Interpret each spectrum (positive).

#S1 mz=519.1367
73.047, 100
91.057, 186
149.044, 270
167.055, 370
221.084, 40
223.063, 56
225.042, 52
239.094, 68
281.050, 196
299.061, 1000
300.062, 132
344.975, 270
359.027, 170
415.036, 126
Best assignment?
Unassigned. Observed at 7.5 min.

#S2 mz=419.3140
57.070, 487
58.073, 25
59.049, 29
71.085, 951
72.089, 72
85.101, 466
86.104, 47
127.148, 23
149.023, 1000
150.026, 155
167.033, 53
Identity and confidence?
The ion is best explained as C26H43O4+. Observed at 7.5 min.
Peak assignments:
- m/z 57.070 C4H9+
- m/z 71.085 C5H11+
- m/z 85.101 C6H13+
- m/z 149.023 C8H5O3+
- m/z 167.033 C8H7O4+

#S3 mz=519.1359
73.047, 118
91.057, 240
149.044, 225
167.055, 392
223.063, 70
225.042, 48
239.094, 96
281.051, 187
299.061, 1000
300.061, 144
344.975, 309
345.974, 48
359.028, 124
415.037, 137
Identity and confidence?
Unknown. Observed at 7.5 min.

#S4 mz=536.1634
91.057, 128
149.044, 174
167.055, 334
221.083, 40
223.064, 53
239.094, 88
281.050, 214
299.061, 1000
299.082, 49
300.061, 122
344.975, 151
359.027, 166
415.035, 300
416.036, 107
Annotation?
No annotation. Observed at 7.5 min.

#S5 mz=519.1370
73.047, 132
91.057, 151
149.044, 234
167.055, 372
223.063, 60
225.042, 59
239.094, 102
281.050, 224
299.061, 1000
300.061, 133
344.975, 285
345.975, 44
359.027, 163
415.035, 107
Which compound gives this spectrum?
Unknown. Observed at 7.5 min.

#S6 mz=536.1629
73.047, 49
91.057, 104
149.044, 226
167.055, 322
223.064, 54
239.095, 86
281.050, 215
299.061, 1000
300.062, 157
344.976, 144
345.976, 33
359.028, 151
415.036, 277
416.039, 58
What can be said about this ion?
Unknown. Observed at 7.6 min.

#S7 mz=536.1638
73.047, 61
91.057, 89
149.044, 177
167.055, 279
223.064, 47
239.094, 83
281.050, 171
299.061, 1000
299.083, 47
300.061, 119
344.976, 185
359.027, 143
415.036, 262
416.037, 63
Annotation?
No confident match or formula. Observed at 7.7 min.

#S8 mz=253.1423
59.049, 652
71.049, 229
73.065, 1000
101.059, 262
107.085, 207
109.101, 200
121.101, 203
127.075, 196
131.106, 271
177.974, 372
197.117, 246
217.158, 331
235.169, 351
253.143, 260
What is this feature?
Likely formula C14H20O4 ([M+H]+, ion C14H21O4+). Estimated probability 0.93. Observed at 7.7 min.
Peak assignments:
- m/z 59.049 C3H7O+
- m/z 71.049 C4H7O+
- m/z 73.065 C4H9O+
- m/z 101.059 C5H9O2+
- m/z 107.085 C8H11+
- m/z 109.101 C8H13+
- m/z 121.101 C9H13+
- m/z 127.075 C7H11O2+
- m/z 131.106 C7H15O2+
- m/z 197.117 C11H17O3+ (loss of C3H4O)
- m/z 253.143 C14H21O4+ precursor

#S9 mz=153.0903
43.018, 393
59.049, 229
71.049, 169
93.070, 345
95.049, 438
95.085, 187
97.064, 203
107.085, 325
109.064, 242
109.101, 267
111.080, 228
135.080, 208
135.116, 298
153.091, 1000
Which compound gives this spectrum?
The ion is C9H13O2+. Estimated probability 1.00. Observed at 8.1 min.
Peak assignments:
- m/z 43.018 C2H3O+
- m/z 59.049 C3H7O+ (loss of C6H6O)
- m/z 71.049 C4H7O+ (loss of C5H6O)
- m/z 93.070 C7H9+ (loss of C2H4O2)
- m/z 95.049 C6H7O+ (loss of C3H6O)
- m/z 95.085 C7H11+ (loss of C2H2O2)
- m/z 97.064 C6H9O+ (loss of C3H4O)
- m/z 107.085 C8H11+ (loss of CH2O2)
- m/z 109.064 C7H9O+ (loss of C2H4O)
- m/z 109.101 C8H13+ (loss of CO2)
- m/z 111.080 C7H11O+ (loss of C2H2O)
- m/z 135.080 C9H11O+ (loss of H2O)
- m/z 153.091 C9H13O2+ precursor

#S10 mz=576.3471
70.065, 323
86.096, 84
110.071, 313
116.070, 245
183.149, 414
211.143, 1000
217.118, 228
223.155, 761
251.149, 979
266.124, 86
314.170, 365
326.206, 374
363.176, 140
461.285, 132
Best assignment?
Likely formula C28H45N7O6 ([M+H]+, ion C28H46N7O6+). Class: Polypeptides. Estimated probability 0.96. Observed at 8.2 min.
Peak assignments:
- m/z 70.065 C4H8N+
- m/z 86.096 C5H12N+
- m/z 110.071 C5H8N3+
- m/z 116.070 C5H10NO2+
- m/z 183.149 C10H19N2O+
- m/z 211.143 C11H19N2O2+
- m/z 217.118 C9H17N2O4+
- m/z 223.155 C11H19N4O+
- m/z 251.149 C12H19N4O2+
- m/z 266.124 C11H16N5O3+
- m/z 314.170 C14H24N3O5+
- m/z 326.206 C16H28N3O4+
- m/z 363.176 C16H23N6O4+
- m/z 461.285 C23H37N6O4+
Structure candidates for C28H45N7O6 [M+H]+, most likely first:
- 30% CC(C)CC(NC(=O)C1CCCN1C(=O)C(CC(C)C)NC(=O)C(N)Cc1cnc[nH]1)C(=O)N1CCCC1C(=O)O
- 4% CC(C)CC(N)C(=O)NC(Cc1cnc[nH]1)C(=O)N1CCCC1C(=O)NC(CC(C)C)C(=O)N1CCCC1C(=O)O (in silico)
- 66% none of these

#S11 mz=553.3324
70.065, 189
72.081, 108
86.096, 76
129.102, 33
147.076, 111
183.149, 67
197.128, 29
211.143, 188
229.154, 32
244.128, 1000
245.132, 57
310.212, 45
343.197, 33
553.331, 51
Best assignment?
Likely formula C26H44N6O7 ([M+H]+, ion C26H45N6O7+). Estimated probability 0.97. Observed at 8.2 min.
Peak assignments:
- m/z 70.065 C4H8N+
- m/z 72.081 C4H10N+
- m/z 86.096 C5H12N+
- m/z 147.076 C5H11N2O3+
- m/z 183.149 C10H19N2O+
- m/z 211.143 C11H19N2O2+
- m/z 244.128 C10H18N3O4+
- m/z 310.212 C16H28N3O3+
- m/z 553.331 C26H45N6O7+ precursor
Structure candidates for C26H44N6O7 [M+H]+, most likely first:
- 54% CC(C)CC(N)C(=O)N1CCCC1C(=O)NC(C(=O)N1CCCC1C(=O)NC(CCC(N)=O)C(=O)O)C(C)C
- 46% none of these

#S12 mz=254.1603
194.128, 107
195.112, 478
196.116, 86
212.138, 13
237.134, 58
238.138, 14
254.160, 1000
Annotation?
Likely formula C11H19N5O2 ([M+H]+, ion C11H20N5O2+). Class: Carboxylic acids and derivatives. Estimated probability 0.96. Observed at 8.2 min.
Peak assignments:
- m/z 194.128 C10H16N3O+ (loss of CH4N2O)
- m/z 195.112 C10H15N2O2+ (loss of CH5N3)
- m/z 237.134 C11H17N4O2+ (loss of NH3)
- m/z 254.160 C11H20N5O2+ precursor
Structure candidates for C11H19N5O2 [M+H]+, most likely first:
- 42% Verpacamide A, NC(N)=NCCCC1NC(=O)C2CCCN2C1=O
- 58% none of these

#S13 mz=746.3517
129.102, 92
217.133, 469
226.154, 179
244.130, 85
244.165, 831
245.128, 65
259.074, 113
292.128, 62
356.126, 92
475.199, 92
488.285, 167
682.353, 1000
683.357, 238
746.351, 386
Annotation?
Likely formula C35H51N7O9S ([M+H]+, ion C35H52N7O9S+). Class: Polypeptides. Estimated probability 0.95. Observed at 8.2 min.
Peak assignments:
- m/z 129.102 C6H13N2O+
- m/z 217.133 C13H17N2O+
- m/z 226.154 C11H20N3O2+
- m/z 244.130 C11H14N7+
- m/z 244.165 C11H22N3O3+
- m/z 245.128 C14H17N2O2+
- m/z 292.128 C14H18N3O4+
- m/z 682.353 C34H48N7O8+ (loss of CH4OS)
- m/z 746.351 C35H52N7O9S+ precursor
Structure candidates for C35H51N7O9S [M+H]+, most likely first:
- 20% CS(=O)CCC(NC(=O)C1CCC(=O)N1)C(=O)N1CCCC1C(=O)NC(Cc1ccccc1)C(=O)N1CCCC1C(=O)NC(CCCCN)C(=O)O (in silico)
- 80% none of these

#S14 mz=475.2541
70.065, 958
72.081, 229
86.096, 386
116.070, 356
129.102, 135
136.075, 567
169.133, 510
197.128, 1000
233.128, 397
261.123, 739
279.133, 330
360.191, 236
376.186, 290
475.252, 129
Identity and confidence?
Likely formula C24H34N4O6 ([M+H]+, ion C24H35N4O6+). Class: Polypeptides. Estimated probability 0.98. Observed at 8.2 min.
Peak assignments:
- m/z 70.065 C4H8N+
- m/z 72.081 C4H10N+
- m/z 86.096 C5H12N+
- m/z 116.070 C5H10NO2+
- m/z 129.102 C6H13N2O+
- m/z 136.075 C8H10NO+
- m/z 169.133 C9H17N2O+
- m/z 197.128 C10H17N2O2+
- m/z 233.128 C13H17N2O2+
- m/z 261.123 C14H17N2O3+
- m/z 279.133 C14H19N2O4+
- m/z 360.191 C19H26N3O4+
- m/z 376.186 C19H26N3O5+ (loss of C5H9NO)
- m/z 475.252 C24H35N4O6+ precursor
Structure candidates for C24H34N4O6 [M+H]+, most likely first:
- 22% CC(C)C(N)C(=O)N1CCCC1C(=O)NC(Cc1ccc(O)cc1)C(=O)N1CCCC1C(=O)O (in silico)
- 78% none of these

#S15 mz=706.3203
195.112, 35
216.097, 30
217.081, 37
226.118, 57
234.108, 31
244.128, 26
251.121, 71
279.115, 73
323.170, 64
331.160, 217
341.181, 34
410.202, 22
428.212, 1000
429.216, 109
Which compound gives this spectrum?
Likely formula C32H47N7O9S ([M+H]+, ion C32H48N7O9S+). Class: Polypeptides. Estimated probability 0.94. Observed at 8.3 min.
Peak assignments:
- m/z 226.118 C10H16N3O3+
- m/z 251.121 C13H19N2OS+
- m/z 323.170 C15H23N4O4+
- m/z 331.160 C13H23N4O6+
- m/z 428.212 C18H30N5O7+
Structure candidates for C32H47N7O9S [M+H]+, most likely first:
- 19% CSCCC(N)C(=O)NC(Cc1ccccc1)C(=O)N1CCCC1C(=O)N1CCCC1C(=O)NC(CCC(N)=O)C(=O)NC(CO)C(=O)O (in silico)
- 81% none of these

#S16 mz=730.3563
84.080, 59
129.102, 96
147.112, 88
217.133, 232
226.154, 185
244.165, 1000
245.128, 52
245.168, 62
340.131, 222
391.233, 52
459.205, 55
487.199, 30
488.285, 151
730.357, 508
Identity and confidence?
Likely formula C35H51N7O8S ([M+H]+, ion C35H52N7O8S+). Estimated probability 0.96. Observed at 8.3 min.
Peak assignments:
- m/z 84.080 C5H10N+
- m/z 129.102 C6H13N2O+
- m/z 147.112 C6H15N2O2+
- m/z 217.133 C13H17N2O+
- m/z 226.154 C11H20N3O2+
- m/z 244.165 C11H22N3O3+
- m/z 245.128 C14H17N2O2+
- m/z 391.233 C20H31N4O4+
- m/z 459.205 C23H31N4O4S+
- m/z 730.357 C35H52N7O8S+ precursor
Structure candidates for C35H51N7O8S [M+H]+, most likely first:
- 23% CSCCC(NC(=O)C1CCC(=O)N1)C(=O)N1CCCC1C(=O)NC(Cc1ccccc1)C(=O)N1CCCC1C(=O)NC(CCCCN)C(=O)O (in silico)
- 77% none of these

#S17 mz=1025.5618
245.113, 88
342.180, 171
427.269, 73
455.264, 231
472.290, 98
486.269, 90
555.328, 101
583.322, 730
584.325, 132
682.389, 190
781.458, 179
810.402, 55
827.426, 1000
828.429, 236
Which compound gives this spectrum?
Unassigned. Observed at 8.3 min.

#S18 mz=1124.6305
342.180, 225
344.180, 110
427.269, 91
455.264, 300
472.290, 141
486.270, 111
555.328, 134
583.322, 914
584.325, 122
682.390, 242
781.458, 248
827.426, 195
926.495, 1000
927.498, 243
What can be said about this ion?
Not annotated. Observed at 8.3 min.

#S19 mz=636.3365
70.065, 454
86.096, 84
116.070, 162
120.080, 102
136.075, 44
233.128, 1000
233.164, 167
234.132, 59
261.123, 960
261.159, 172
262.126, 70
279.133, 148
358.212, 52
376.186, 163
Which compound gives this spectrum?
Likely formula C34H45N5O7 ([M+H]+, ion C34H46N5O7+). Estimated probability 0.99. Observed at 8.3 min.
Peak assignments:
- m/z 70.065 C4H8N+
- m/z 86.096 C5H12N+
- m/z 116.070 C5H10NO2+
- m/z 120.080 C8H10N+
- m/z 136.075 C8H10NO+
- m/z 233.128 C13H17N2O2+
- m/z 233.164 C14H21N2O+
- m/z 261.123 C14H17N2O3+
- m/z 261.159 C15H21N2O2+
- m/z 279.133 C14H19N2O4+
- m/z 358.212 C20H28N3O3+
- m/z 376.186 C19H26N3O5+
Structure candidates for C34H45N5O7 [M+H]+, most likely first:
- 7% CCC(C)C(NC(=O)C(N)Cc1ccccc1)C(=O)N1CCCC1C(=O)NC(Cc1ccc(O)cc1)C(=O)N1CCCC1C(=O)O (in silico)
- 3% CC(C)CC(NC(=O)C(N)Cc1ccccc1)C(=O)N1CCCC1C(=O)NC(Cc1ccc(O)cc1)C(=O)N1CCCC1C(=O)O (in silico)
- 90% none of these

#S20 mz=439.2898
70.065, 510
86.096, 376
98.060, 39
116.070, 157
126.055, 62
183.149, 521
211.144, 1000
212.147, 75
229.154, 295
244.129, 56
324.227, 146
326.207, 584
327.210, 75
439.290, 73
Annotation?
Likely formula C22H38N4O5 ([M+H]+, ion C22H39N4O5+). Class: Polypeptides. Estimated probability 0.97. Observed at 8.4 min.
Peak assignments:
- m/z 70.065 C4H8N+
- m/z 86.096 C5H12N+
- m/z 116.070 C5H10NO2+
- m/z 126.055 C6H8NO2+
- m/z 183.149 C10H19N2O+
- m/z 211.144 C11H19N2O2+
- m/z 229.154 C11H21N2O3+
- m/z 244.129 C10H18N3O4+
- m/z 324.227 C17H30N3O3+
- m/z 326.207 C16H28N3O4+
- m/z 439.290 C22H39N4O5+ precursor
Structure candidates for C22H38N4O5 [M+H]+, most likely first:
- 4% CC(C)CC(N)C(=O)N1CCCC1C(=O)N1CCCC1C(=O)NC(CC(C)C)C(=O)O
- 4% CCC(C)C(NC(=O)C1CCCN1C(=O)C1CCCN1C(=O)C(N)CC(C)C)C(=O)O (in silico)
- 3% CCC(C)C(N)C(=O)N1CCCC1C(=O)N1CCCC1C(=O)NC(C(=O)O)C(C)CC (in silico)
- 3% CCC(C)C(N)C(=O)N1CCCC1C(=O)N1CCCC1C(=O)NC(CC(C)C)C(=O)O (in silico)
- 86% none of these

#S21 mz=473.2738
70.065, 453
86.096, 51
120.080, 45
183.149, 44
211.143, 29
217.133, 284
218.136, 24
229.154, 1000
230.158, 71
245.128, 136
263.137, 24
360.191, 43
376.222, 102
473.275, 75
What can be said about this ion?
Likely formula C25H36N4O5 ([M+H]+, ion C25H37N4O5+). Class: Polypeptides. Estimated probability 0.93. Observed at 8.5 min.
Peak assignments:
- m/z 70.065 C4H8N+
- m/z 86.096 C5H12N+
- m/z 120.080 C8H10N+
- m/z 183.149 C10H19N2O+
- m/z 217.133 C13H17N2O+
- m/z 229.154 C11H21N2O3+
- m/z 245.128 C14H17N2O2+
- m/z 376.222 C20H30N3O4+ (loss of C5H7NO)
- m/z 473.275 C25H37N4O5+ precursor
Structure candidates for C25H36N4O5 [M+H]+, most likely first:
- 16% CCC(C)C(NC(=O)C1CCCN1C(=O)C(Cc1ccccc1)NC(=O)C1CCCN1)C(=O)O (in silico)
- 5% CC(C)CC(NC(=O)C1CCCN1C(=O)C(Cc1ccccc1)NC(=O)C1CCCN1)C(=O)O (in silico)
- 79% none of these

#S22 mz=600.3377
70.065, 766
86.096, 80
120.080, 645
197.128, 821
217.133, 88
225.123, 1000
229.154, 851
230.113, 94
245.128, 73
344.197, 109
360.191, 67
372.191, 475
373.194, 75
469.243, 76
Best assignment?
Likely formula C31H45N5O7 ([M+H]+, ion C31H46N5O7+). Estimated probability 0.99. Observed at 8.5 min.
Peak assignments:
- m/z 70.065 C4H8N+
- m/z 86.096 C5H12N+
- m/z 120.080 C8H10N+
- m/z 197.128 C10H17N2O2+
- m/z 217.133 C13H17N2O+
- m/z 225.123 C11H17N2O3+
- m/z 229.154 C11H21N2O3+
- m/z 230.113 C9H16N3O4+
- m/z 245.128 C14H17N2O2+
- m/z 360.191 C19H26N3O4+
- m/z 372.191 C20H26N3O4+
- m/z 469.243 C25H33N4O5+

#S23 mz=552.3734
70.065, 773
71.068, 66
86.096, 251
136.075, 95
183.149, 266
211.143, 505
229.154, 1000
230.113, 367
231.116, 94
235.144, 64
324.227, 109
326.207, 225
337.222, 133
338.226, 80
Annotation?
Likely formula C28H49N5O6 ([M+H]+, ion C28H50N5O6+). Class: Carboxylic acids and derivatives. Estimated probability 0.93. Observed at 8.5 min.
Peak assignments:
- m/z 70.065 C4H8N+
- m/z 86.096 C5H12N+
- m/z 136.075 C8H10NO+
- m/z 183.149 C10H19N2O+
- m/z 211.143 C11H19N2O2+
- m/z 229.154 C11H21N2O3+
- m/z 230.113 C9H16N3O4+
- m/z 235.144 C13H19N2O2+
- m/z 324.227 C17H30N3O3+
- m/z 326.207 C16H28N3O4+
- m/z 337.222 C17H29N4O3+
Structure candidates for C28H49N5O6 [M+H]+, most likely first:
- 23% CC(C)CC(N)C(=O)N1CCCC1C(=O)NC(CC(C)C)C(=O)N1CCCC1C(=O)NC(CC(C)C)C(=O)O
- 8% CCC(C)C(N)C(=O)N1CCCC1C(=O)NC(C(=O)N1CCCC1C(=O)NC(C(=O)O)C(C)CC)C(C)CC (in silico)
- 69% none of these

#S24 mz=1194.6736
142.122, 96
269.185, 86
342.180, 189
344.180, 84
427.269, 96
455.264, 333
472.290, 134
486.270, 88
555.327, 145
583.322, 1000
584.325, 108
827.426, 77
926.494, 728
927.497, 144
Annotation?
Not annotated. Observed at 8.5 min.

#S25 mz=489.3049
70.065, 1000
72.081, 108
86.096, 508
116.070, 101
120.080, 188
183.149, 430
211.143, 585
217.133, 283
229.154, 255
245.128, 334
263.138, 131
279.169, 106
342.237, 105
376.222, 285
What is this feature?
Likely formula C26H40N4O5 ([M+H]+, ion C26H41N4O5+). Class: Polypeptides. Estimated probability 0.96. Observed at 8.6 min.
Peak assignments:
- m/z 70.065 C4H8N+
- m/z 72.081 C4H10N+
- m/z 86.096 C5H12N+
- m/z 116.070 C5H10NO2+
- m/z 120.080 C8H10N+
- m/z 183.149 C10H19N2O+
- m/z 211.143 C11H19N2O2+
- m/z 217.133 C13H17N2O+
- m/z 229.154 C11H21N2O3+
- m/z 245.128 C14H17N2O2+
- m/z 263.138 C14H19N2O3+
- m/z 279.169 C15H23N2O3+
- m/z 342.237 C17H32N3O4+
- m/z 376.222 C20H30N3O4+
Structure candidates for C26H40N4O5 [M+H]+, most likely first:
- 8% CCC(C)C(NC(=O)C(NC(=O)C1CCCN1C(=O)C(N)Cc1ccccc1)C(C)CC)C(=O)O (in silico)
- 4% CCC(C)C(NC(=O)C1CCCN1C(=O)C(N)Cc1ccccc1)C(=O)NC(CC(C)C)C(=O)O (in silico)
- 3% CCC(C)C(NC(=O)C(CC(C)C)NC(=O)C1CCCN1C(=O)C(N)Cc1ccccc1)C(=O)O (in silico)
- 85% none of these

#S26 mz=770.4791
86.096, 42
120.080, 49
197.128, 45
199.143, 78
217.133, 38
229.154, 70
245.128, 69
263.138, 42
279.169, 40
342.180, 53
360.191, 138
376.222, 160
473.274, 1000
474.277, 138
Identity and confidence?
Likely formula C40H63N7O8 ([M+H]+, ion C40H64N7O8+). Class: Polypeptides. Estimated probability 0.94. Observed at 8.6 min.
Peak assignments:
- m/z 86.096 C5H12N+
- m/z 120.080 C8H10N+
- m/z 197.128 C10H17N2O2+
- m/z 199.143 C10H19N2O2+
- m/z 229.154 C11H21N2O3+
- m/z 245.128 C14H17N2O2+
- m/z 263.138 C14H19N2O3+
- m/z 342.180 C19H24N3O3+
- m/z 360.191 C19H26N3O4+
- m/z 376.222 C20H30N3O4+
- m/z 473.274 C25H37N4O5+
Structure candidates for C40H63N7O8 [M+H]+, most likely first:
- 15% CC(C)CC(NC(=O)C(Cc1ccccc1)NC(=O)C1CCCN1C(=O)C1CCCN1C(=O)C(NC(=O)C(NC(=O)C(N)C(C)C)C(C)C)C(C)C)C(=O)O (in silico)
- 85% none of these

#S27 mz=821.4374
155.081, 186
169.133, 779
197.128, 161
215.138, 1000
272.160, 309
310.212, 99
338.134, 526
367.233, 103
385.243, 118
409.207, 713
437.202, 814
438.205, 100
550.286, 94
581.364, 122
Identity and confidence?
Likely formula C38H60N8O12 ([M+H]+, ion C38H61N8O12+). Estimated probability 0.92. Observed at 8.6 min.
Peak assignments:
- m/z 155.081 C7H11N2O2+
- m/z 169.133 C9H17N2O+
- m/z 197.128 C10H17N2O2+
- m/z 215.138 C10H19N2O3+
- m/z 272.160 C12H22N3O4+
- m/z 310.212 C16H28N3O3+
- m/z 338.134 C15H20N3O6+
- m/z 367.233 C18H31N4O4+
- m/z 550.286 C26H40N5O8+
- m/z 581.364 C28H49N6O7+
Structure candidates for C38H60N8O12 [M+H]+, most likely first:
- 20% CC(C)CC(NC(=O)C(NC(=O)C1CCCN1C(=O)C(CCC(=O)O)NC(=O)C1CCC(=O)N1)C(C)C)C(=O)NCC(=O)N1CCCC1C(=O)NC(C(=O)O)C(C)C (in silico)
- 80% none of these

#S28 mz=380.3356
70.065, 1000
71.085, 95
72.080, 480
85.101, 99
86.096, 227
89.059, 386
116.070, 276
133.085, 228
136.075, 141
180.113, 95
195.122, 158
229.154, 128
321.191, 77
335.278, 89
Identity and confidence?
The ion is C20H46NO5+. Class: Organooxygen compounds. Estimated probability 0.96. Observed at 8.6 min.
Peak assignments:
- m/z 71.085 C5H11+
- m/z 85.101 C6H13+
- m/z 195.122 C8H19O5+
- m/z 335.278 C18H39O5+ (loss of C2H7N)

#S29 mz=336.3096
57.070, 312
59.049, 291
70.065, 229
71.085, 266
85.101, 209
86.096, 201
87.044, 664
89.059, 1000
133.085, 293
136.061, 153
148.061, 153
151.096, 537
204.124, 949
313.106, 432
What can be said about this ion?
The ion is C18H42NO4+. Estimated probability 1.00. Observed at 8.6 min.
Peak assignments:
- m/z 57.070 C4H9+
- m/z 59.049 C3H7O+
- m/z 71.085 C5H11+
- m/z 85.101 C6H13+
- m/z 87.044 C4H7O2+
- m/z 151.096 C6H15O4+

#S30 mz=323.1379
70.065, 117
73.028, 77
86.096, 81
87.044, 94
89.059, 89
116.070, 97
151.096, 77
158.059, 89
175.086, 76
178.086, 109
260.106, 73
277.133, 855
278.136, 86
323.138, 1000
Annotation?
Likely formula C19H18N2O3 ([M+H]+, ion C19H19N2O3+). Estimated probability 0.81. Observed at 8.7 min.
Peak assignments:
- m/z 70.065 C4H8N+
- m/z 73.028 C3H5O2+
- m/z 86.096 C5H12N+
- m/z 87.044 C4H7O2+
- m/z 116.070 C5H10NO2+
- m/z 158.059 C10H8NO+
- m/z 175.086 C10H11N2O+
- m/z 178.086 C10H12NO2+
- m/z 260.106 C18H14NO+ (loss of CH5NO2)
- m/z 277.133 C18H17N2O+ (loss of CH2O2)
- m/z 323.138 C19H19N2O3+ precursor

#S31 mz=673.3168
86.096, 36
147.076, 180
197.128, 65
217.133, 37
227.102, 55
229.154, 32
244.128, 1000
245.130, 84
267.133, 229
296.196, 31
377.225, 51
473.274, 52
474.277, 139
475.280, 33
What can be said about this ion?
Not annotated. Observed at 8.7 min.

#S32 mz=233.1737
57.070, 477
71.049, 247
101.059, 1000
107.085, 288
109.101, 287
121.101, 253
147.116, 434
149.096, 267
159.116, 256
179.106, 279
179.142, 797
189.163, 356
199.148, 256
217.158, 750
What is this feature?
The ion is C12H25O4+. Estimated probability 0.91. Observed at 8.9 min.
Peak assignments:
- m/z 57.070 C4H9+
- m/z 71.049 C4H7O+
- m/z 101.059 C5H9O2+
- m/z 107.085 C8H11+
- m/z 109.101 C8H13+
- m/z 121.101 C9H13+
- m/z 147.116 C11H15+ (loss of CH10O4)
- m/z 149.096 C10H13O+ (loss of C2H12O3)
- m/z 179.142 C12H19O+ (loss of 3 H2O)

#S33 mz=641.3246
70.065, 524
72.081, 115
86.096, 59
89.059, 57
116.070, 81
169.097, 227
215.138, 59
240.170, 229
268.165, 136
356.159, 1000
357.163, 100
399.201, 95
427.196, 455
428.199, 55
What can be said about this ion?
Likely formula C32H44N6O8 ([M+H]+, ion C32H45N6O8+). Estimated probability 0.98. Observed at 8.9 min.
Peak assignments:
- m/z 70.065 C4H8N+
- m/z 72.081 C4H10N+
- m/z 86.096 C5H12N+
- m/z 116.070 C5H10NO2+
- m/z 169.097 C8H13N2O2+
- m/z 215.138 C10H19N2O3+
- m/z 240.170 C12H22N3O2+
- m/z 268.165 C13H22N3O3+
- m/z 356.159 C19H22N3O4+
- m/z 427.196 C22H27N4O5+

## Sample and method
Source: Archangium primigenium
Acquired on: Orbitrap Fusion
Run details: method: Orbitrap Fusion
Data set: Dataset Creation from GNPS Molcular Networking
